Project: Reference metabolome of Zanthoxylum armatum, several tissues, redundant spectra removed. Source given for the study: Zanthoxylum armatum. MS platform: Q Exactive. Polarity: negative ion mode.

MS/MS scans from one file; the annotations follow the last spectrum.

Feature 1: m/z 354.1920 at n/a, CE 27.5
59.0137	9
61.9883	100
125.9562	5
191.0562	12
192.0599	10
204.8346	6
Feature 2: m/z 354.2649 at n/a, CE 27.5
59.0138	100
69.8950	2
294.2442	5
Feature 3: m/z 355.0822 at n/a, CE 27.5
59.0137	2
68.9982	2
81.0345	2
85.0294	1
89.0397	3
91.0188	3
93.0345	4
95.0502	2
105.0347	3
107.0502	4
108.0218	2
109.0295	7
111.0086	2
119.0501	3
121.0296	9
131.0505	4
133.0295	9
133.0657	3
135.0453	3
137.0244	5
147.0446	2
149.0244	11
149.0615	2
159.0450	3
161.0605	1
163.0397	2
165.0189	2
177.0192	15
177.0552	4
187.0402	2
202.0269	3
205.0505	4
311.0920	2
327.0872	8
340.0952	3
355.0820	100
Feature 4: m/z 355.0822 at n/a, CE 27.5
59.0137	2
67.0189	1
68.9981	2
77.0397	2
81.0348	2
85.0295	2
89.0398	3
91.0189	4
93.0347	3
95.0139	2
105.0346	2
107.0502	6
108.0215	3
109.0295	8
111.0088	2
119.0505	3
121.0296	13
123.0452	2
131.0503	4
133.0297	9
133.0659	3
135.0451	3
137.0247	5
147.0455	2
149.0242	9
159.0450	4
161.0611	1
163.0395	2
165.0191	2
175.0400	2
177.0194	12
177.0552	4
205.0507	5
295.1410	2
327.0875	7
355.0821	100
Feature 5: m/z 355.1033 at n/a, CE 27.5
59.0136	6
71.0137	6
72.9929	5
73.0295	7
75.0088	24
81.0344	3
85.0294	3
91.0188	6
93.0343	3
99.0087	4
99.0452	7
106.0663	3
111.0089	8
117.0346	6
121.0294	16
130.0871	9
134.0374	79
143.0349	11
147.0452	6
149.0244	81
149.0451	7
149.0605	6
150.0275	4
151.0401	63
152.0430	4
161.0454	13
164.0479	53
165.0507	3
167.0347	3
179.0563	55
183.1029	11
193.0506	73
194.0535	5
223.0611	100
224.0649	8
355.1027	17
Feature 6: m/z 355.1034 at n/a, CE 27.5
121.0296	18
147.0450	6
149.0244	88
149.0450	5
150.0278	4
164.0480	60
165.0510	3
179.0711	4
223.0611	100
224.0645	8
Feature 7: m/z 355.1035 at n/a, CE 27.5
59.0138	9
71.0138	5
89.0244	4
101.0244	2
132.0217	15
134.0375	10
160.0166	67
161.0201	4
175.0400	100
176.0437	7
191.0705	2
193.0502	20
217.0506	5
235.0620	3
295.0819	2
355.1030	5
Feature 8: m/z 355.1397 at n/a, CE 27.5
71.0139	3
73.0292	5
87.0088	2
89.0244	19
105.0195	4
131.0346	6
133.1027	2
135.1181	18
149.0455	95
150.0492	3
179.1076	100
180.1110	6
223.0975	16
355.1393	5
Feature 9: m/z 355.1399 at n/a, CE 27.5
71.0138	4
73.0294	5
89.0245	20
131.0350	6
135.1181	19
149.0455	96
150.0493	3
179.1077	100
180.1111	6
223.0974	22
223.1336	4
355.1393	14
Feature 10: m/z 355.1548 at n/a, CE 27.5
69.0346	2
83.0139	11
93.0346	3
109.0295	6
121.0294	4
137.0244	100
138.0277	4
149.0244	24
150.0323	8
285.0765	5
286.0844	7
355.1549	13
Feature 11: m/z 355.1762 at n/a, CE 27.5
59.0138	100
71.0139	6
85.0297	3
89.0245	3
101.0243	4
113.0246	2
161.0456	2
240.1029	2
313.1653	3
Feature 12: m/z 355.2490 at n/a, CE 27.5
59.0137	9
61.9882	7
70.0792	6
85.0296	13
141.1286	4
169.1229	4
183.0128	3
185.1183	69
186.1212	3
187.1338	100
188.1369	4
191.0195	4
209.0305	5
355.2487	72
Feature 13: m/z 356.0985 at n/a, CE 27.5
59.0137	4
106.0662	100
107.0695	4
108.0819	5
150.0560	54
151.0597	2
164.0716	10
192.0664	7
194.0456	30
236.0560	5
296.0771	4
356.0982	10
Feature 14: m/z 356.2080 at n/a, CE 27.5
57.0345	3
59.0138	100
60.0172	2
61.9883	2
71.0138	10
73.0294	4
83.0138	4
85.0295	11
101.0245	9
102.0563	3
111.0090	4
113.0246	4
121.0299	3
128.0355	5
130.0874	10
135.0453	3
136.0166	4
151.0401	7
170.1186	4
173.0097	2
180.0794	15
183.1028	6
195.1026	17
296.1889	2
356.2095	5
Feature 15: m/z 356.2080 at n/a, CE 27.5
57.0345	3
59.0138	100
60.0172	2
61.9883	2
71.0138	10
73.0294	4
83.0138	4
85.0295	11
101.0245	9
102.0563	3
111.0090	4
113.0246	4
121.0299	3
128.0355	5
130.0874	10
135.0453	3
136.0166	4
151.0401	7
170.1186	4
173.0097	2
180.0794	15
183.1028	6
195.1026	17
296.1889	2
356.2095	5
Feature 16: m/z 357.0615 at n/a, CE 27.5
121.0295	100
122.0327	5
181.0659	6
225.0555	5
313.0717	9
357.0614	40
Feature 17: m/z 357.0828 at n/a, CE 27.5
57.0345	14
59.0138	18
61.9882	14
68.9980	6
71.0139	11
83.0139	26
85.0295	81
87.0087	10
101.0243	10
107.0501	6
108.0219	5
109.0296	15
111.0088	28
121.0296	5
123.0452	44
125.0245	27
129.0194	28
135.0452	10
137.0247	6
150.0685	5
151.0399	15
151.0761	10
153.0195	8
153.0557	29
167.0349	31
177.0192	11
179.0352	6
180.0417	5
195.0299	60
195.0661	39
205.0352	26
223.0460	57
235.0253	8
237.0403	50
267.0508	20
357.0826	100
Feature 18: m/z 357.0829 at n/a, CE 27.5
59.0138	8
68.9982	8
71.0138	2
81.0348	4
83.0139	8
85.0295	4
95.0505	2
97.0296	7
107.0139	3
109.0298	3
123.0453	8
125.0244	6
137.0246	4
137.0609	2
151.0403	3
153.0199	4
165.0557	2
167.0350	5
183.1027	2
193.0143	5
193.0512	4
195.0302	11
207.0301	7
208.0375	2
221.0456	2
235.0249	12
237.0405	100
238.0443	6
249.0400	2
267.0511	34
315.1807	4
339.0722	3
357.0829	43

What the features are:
1 (354.1920): The ion is C18H28NO6-.
Assigned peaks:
  m/z 59.0137 C2H3O2-
  m/z 191.0562 C7H11O6-
2 (354.2649): The ion is C20H36NO4-. Estimated probability 0.98.
Assigned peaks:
  m/z 59.0138 C2H3O2-
  m/z 294.2442 C18H32NO2- (loss of C2H4O2)
3 (355.0822): The ion is C19H15O7-.
Assigned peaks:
  m/z 59.0137 C2H3O2-
  m/z 68.9982 C3HO2-
  m/z 81.0345 C5H5O-
  m/z 85.0294 C4H5O2-
  m/z 89.0397 C7H5-
  m/z 93.0345 C6H5O-
  m/z 95.0502 C6H7O-
  m/z 105.0347 C7H5O-
  m/z 107.0502 C7H7O-
  m/z 108.0218 C6H4O2-•
  m/z 109.0295 C6H5O2-
  m/z 111.0086 C5H3O3-
  m/z 119.0501 C8H7O-
  m/z 121.0296 C7H5O2-
  m/z 131.0505 C9H7O-
  m/z 133.0295 C8H5O2-
  m/z 133.0657 C9H9O-
  m/z 135.0453 C8H7O2-
  m/z 137.0244 C7H5O3-
  m/z 147.0446 C9H7O2-
  m/z 149.0244 C8H5O3-
  m/z 149.0615 C9H9O2-
  m/z 159.0450 C10H7O2-
  m/z 161.0605 C10H9O2-
  m/z 163.0397 C9H7O3-
  m/z 165.0189 C8H5O4-
  m/z 177.0192 C9H5O4-
  m/z 177.0552 C10H9O3-
  m/z 187.0402 C11H7O3-
  m/z 202.0269 C11H6O4-•
  m/z 205.0505 C11H9O4-
  m/z 327.0872 C18H15O6- (loss of CO)
  m/z 355.0820 precursor
4 (355.0822): The ion is C19H15O7-.
Assigned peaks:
  m/z 59.0137 C2H3O2-
  m/z 67.0189 C4H3O-
  m/z 68.9981 C3HO2-
  m/z 77.0397 C6H5-
  m/z 81.0348 C5H5O-
  m/z 85.0295 C4H5O2-
  m/z 89.0398 C7H5-
  m/z 93.0347 C6H5O-
  m/z 95.0139 C5H3O2-
  m/z 105.0346 C7H5O-
  m/z 107.0502 C7H7O-
  m/z 108.0215 C6H4O2-•
  m/z 109.0295 C6H5O2-
  m/z 111.0088 C5H3O3-
  m/z 119.0505 C8H7O-
  m/z 121.0296 C7H5O2-
  m/z 123.0452 C7H7O2-
  m/z 131.0503 C9H7O-
  m/z 133.0297 C8H5O2-
  m/z 133.0659 C9H9O-
  m/z 135.0451 C8H7O2-
  m/z 137.0247 C7H5O3-
  m/z 147.0455 C9H7O2-
  m/z 149.0242 C8H5O3-
  m/z 159.0450 C10H7O2-
  m/z 161.0611 C10H9O2-
  m/z 163.0395 C9H7O3-
  m/z 165.0191 C8H5O4-
  m/z 175.0400 C10H7O3-
  m/z 177.0194 C9H5O4-
  m/z 205.0507 C11H9O4-
  m/z 327.0875 C18H15O6- (loss of CO)
  m/z 355.0821 precursor
5 (355.1033): C16H19O9-; most likely C16H20O9 as [M-H]-. No structure assigned.
Assigned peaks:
  m/z 59.0136 C2H3O2-
  m/z 71.0137 C3H3O2-
  m/z 72.9929 C2HO3-
  m/z 73.0295 C3H5O2-
  m/z 75.0088 C2H3O3-
  m/z 99.0087 C4H3O3-
  m/z 99.0452 C5H7O2-
  m/z 111.0089 C5H3O3-
  m/z 117.0346 C8H5O-
  m/z 121.0294 C7H5O2-
  m/z 134.0374 C8H6O2-•
  m/z 143.0349 C6H7O4-
  m/z 147.0452 C9H7O2-
  m/z 149.0244 C8H5O3-
  m/z 149.0451 C5H9O5-
  m/z 149.0605 C9H9O2-
  m/z 151.0401 C8H7O3-
  m/z 161.0454 C6H9O5-
  m/z 164.0479 C9H8O3-•
  m/z 179.0563 C6H11O6-
  m/z 183.1029 C10H15O3-
  m/z 193.0506 C10H9O4-
  m/z 223.0611 C11H11O5-
  m/z 355.1027 precursor
6 (355.1034): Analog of Sinapoyl malate (COc1cc(C=CC(=O)OC(CC(=O)O)C(=O)O)cc(OC)c1O); mass difference +16.0313, +CH4. Ion C16H19O9-, neutral C16H20O9. Treat the relationship as a lead only.
Assigned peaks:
  m/z 121.0296 C7H5O2-
  m/z 147.0450 C9H7O2-
  m/z 149.0244 C8H5O3-
  m/z 149.0450 C5H9O5-
  m/z 164.0480 C9H8O3-•
  m/z 179.0711 C10H11O3-
  m/z 223.0611 C11H11O5-
7 (355.1035): C16H19O9-; most likely C16H20O9 as [M-H]-. No structure assigned.
Assigned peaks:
  m/z 59.0138 C2H3O2-
  m/z 71.0138 C3H3O2-
  m/z 175.0400 C10H7O3-
  m/z 193.0502 C10H9O4-
  m/z 217.0506 C12H9O4-
  m/z 355.1030 precursor
Ranked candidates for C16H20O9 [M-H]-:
  COc1cc(C=CC(=O)OC2C(O)OC(CO)C(O)C2O)ccc1O (0.47)
  HY-N2723, COc1cc(C=CC(=O)OCC2OC(O)C(O)C(O)C2O)ccc1O (0.04)
  Feruloyl Hexoside, COc1cc(C=CC(=O)OC2OC(CO)C(O)C(O)C2O)ccc1O (0.04)
  other (0.45)
8 (355.1397): C17H23O8-; most likely C17H24O8 as [M-H]-. No structure assigned. Estimated probability 0.74.
Assigned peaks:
  m/z 73.0292 C3H5O2-
  m/z 89.0244 C3H5O3-
  m/z 131.0346 C5H7O4-
  m/z 135.1181 C10H15-
  m/z 149.0455 C5H9O5-
  m/z 179.1076 C11H15O2-
  m/z 223.0975 C12H15O4-
  m/z 355.1393 precursor
9 (355.1399): C17H23O8-; most likely C17H24O8 as [M-H]-. No structure assigned. Estimated probability 0.74.
Assigned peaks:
  m/z 73.0294 C3H5O2-
  m/z 89.0245 C3H5O3-
  m/z 131.0350 C5H7O4-
  m/z 135.1181 C10H15-
  m/z 149.0455 C5H9O5-
  m/z 179.1077 C11H15O2-
  m/z 223.0974 C12H15O4-
  m/z 355.1393 precursor
10 (355.1548): The ion is C21H23O5-.
Assigned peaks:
  m/z 83.0139 C4H3O2-
  m/z 109.0295 C6H5O2-
  m/z 121.0294 C7H5O2-
  m/z 137.0244 C7H5O3-
  m/z 149.0244 C8H5O3-
  m/z 355.1549 precursor
11 (355.1762): Formula only (level 4): C18H28O7, [M-H]-.
Assigned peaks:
  m/z 59.0138 C2H3O2-
  m/z 71.0139 C3H3O2-
  m/z 101.0243 C4H5O3-
12 (355.2490): C20H35O5-; most likely C20H36O5 as [M-H]-. No structure assigned. Estimated probability 0.99.
Assigned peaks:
  m/z 59.0137 C2H3O2-
  m/z 85.0296 C4H5O2-
  m/z 169.1229 C10H17O2-
  m/z 185.1183 C10H17O3-
  m/z 187.1338 C10H19O3-
  m/z 355.2487 precursor
13 (356.0985): C15H18NO9-; most likely C15H19NO9 as [M-H]-. No structure assigned. Class: Pyridines and derivatives.
Assigned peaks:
  m/z 106.0662 C7H8N-
  m/z 108.0819 C7H10N-
  m/z 150.0560 C8H8NO2-
  m/z 164.0716 C9H10NO2-
  m/z 192.0664 C10H10NO3-
  m/z 194.0456 C9H8NO4-
  m/z 356.0982 precursor
14 (356.2080): The ion is C18H30NO6-. Estimated probability 0.96.
Assigned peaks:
  m/z 59.0138 C2H3O2-
  m/z 71.0138 C3H3O2-
  m/z 73.0294 C3H5O2-
  m/z 83.0138 C4H3O2-
  m/z 85.0295 C4H5O2-
  m/z 101.0245 C4H5O3-
  m/z 113.0246 C5H5O3-
  m/z 128.0355 C5H6NO3-
  m/z 130.0874 C6H12NO2-
  m/z 151.0401 C8H7O3-
  m/z 180.0794 C10H12O3-•
  m/z 183.1028 C10H15O3-
  m/z 195.1026 C11H15O3-
  m/z 356.2095 precursor
15 (356.2080): The ion is C18H30NO6-. Estimated probability 0.96.
Assigned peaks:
  m/z 59.0138 C2H3O2-
  m/z 71.0138 C3H3O2-
  m/z 73.0294 C3H5O2-
  m/z 83.0138 C4H3O2-
  m/z 85.0295 C4H5O2-
  m/z 101.0245 C4H5O3-
  m/z 113.0246 C5H5O3-
  m/z 128.0355 C5H6NO3-
  m/z 130.0874 C6H12NO2-
  m/z 151.0401 C8H7O3-
  m/z 180.0794 C10H12O3-•
  m/z 183.1028 C10H15O3-
  m/z 195.1026 C11H15O3-
  m/z 356.2095 precursor
16 (357.0615): C18H13O8-; most likely C18H14O8 as [M-H]-. No structure assigned.
Assigned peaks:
  m/z 121.0295 C7H5O2-
  m/z 181.0659 C13H9O-
  m/z 225.0555 C14H9O3-
  m/z 313.0717 C17H13O6- (loss of CO2)
  m/z 357.0614 precursor
Ranked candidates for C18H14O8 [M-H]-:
  4-[2-(4-carboxybenzoyl)oxyethoxycarbonyl]benzoic acid, O=C(O)c1ccc(C(=O)OCCOC(=O)c2ccc(C(=O)O)cc2)cc1 (0.30)
  3-[2-(3-carboxybenzoyl)oxyethoxycarbonyl]benzoic acid, O=C(O)c1cccc(C(=O)OCCOC(=O)c2cccc(C(=O)O)c2)c1 (0.05)
  other (0.65)
17 (357.0828): The ion is C15H17O10-.
Assigned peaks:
  m/z 57.0345 C3H5O-
  m/z 59.0138 C2H3O2-
  m/z 68.9980 C3HO2-
  m/z 71.0139 C3H3O2-
  m/z 83.0139 C4H3O2-
  m/z 85.0295 C4H5O2-
  m/z 87.0087 C3H3O3-
  m/z 101.0243 C4H5O3-
  m/z 107.0501 C7H7O-
  m/z 109.0296 C6H5O2-
  m/z 111.0088 C5H3O3-
  m/z 121.0296 C7H5O2-
  m/z 123.0452 C7H7O2-
  m/z 125.0245 C6H5O3-
  m/z 129.0194 C5H5O4-
  m/z 135.0452 C8H7O2-
  m/z 137.0247 C7H5O3-
  m/z 151.0399 C8H7O3-
  m/z 151.0761 C9H11O2-
  m/z 153.0195 C7H5O4-
  m/z 153.0557 C8H9O3-
  m/z 167.0349 C8H7O4-
  m/z 177.0192 C9H5O4-
  m/z 179.0352 C9H7O4-
  m/z 195.0299 C9H7O5-
  m/z 195.0661 C10H11O4-
  m/z 205.0352 C7H9O7-
  m/z 223.0460 C7H11O8-
  m/z 235.0253 C11H7O6-
  m/z 237.0403 C11H9O6-
  m/z 267.0508 C12H11O7- (loss of C3H6O3)
  m/z 357.0826 precursor
18 (357.0829): C15H17O10-; most likely C15H18O10 as [M-H]-. No structure assigned.
Assigned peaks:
  m/z 59.0138 C2H3O2-
  m/z 68.9982 C3HO2-
  m/z 83.0139 C4H3O2-
  m/z 85.0295 C4H5O2-
  m/z 97.0296 C5H5O2-
  m/z 123.0453 C7H7O2-
  m/z 125.0244 C6H5O3-
  m/z 137.0246 C7H5O3-
  m/z 167.0350 C8H7O4-
  m/z 193.0143 C9H5O5-
  m/z 195.0302 C9H7O5-
  m/z 207.0301 C10H7O5-
  m/z 235.0249 C11H7O6-
  m/z 237.0405 C11H9O6-
  m/z 267.0511 C12H11O7- (loss of C3H6O3)
  m/z 357.0829 precursor
Ranked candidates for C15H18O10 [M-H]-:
  CC(=O)c1c(O)c(C=O)c(O)c(C2OC(CO)C(O)C(O)C2O)c1O (in silico) (0.20)
  other (0.80)
